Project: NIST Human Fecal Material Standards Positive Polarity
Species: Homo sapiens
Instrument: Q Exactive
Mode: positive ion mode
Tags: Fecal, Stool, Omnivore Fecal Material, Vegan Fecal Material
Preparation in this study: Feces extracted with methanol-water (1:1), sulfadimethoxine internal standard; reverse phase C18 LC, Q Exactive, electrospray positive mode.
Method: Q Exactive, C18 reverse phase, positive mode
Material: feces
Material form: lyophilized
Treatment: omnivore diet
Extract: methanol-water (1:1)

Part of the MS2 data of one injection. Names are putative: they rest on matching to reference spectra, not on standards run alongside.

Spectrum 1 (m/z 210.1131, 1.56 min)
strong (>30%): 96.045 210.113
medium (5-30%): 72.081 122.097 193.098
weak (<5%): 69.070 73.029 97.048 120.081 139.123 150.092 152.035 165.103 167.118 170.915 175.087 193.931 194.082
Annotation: Composition C11H16NO3+; not identified further. Estimated probability 0.92.

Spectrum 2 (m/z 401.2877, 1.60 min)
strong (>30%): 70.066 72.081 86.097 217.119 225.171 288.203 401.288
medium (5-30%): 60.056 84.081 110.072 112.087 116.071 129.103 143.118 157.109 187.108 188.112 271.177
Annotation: Assigned ions: 217.119 C9H17N2O4+, 86.097 C5H12N+, 72.081 C4H10N+, 70.066 C4H8N+. Likely formula C18H36N6O4 ([M+H]+, ion C18H37N6O4+). Likely class: Polypeptides. Estimated probability 0.95.

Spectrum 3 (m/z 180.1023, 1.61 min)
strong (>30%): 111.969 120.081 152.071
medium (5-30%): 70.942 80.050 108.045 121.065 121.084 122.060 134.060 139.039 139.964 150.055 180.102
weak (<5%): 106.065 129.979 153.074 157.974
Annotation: [M+H]+ of C10H13NO2: Methyl l-phenylalaninate, COC(=O)C(N)Cc1ccccc1. Likely class: Carboxylic acids and derivatives. Estimated probability 0.90.
Ranked candidates for C10H13NO2 [M+H]+: Methyl l-phenylalaninate, COC(=O)C(N)Cc1ccccc1 90%; something else 10%

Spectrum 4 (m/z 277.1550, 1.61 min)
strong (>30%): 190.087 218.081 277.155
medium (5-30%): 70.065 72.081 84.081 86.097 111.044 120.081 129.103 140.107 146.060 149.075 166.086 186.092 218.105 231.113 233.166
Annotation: Tentative composition C15H21N2O3+. Estimated probability 0.75.

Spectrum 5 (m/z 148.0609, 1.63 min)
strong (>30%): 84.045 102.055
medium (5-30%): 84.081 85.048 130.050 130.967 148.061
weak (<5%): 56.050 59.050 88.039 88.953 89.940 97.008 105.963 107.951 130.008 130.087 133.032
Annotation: C5H9NO4, seen as [M+H]+. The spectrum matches glutamic acid, NC(CCC(=O)O)C(=O)O (MSI level 2). Belongs to Carboxylic acids and derivatives.

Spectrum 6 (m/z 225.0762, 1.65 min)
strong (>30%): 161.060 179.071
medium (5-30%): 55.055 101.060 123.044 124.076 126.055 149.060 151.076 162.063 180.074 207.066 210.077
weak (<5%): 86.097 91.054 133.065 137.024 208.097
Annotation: Fragments: 207.066 C11H11O4+, 179.071 C10H11O3+, 161.060 C10H9O2+, 151.076 C9H11O2+. Likely formula C11H12O5 ([M+H]+, ion C11H13O5+). Estimated probability 0.97.

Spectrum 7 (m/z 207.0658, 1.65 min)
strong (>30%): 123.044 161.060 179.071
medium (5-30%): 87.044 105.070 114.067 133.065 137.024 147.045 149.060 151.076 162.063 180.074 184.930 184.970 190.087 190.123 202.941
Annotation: Main product ions: 179.071 C10H11O3+, 161.060 C10H9O2+. Composition C11H11O4+; not identified further. Estimated probability 1.00.

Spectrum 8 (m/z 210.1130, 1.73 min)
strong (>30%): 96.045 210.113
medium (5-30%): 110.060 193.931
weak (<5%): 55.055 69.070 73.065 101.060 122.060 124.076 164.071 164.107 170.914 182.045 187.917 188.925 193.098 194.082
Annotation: Main product ions: 110.060 C6H8NO+, 96.045 C5H6NO+. Composition C11H16NO3+; not identified further. Estimated probability 0.93.
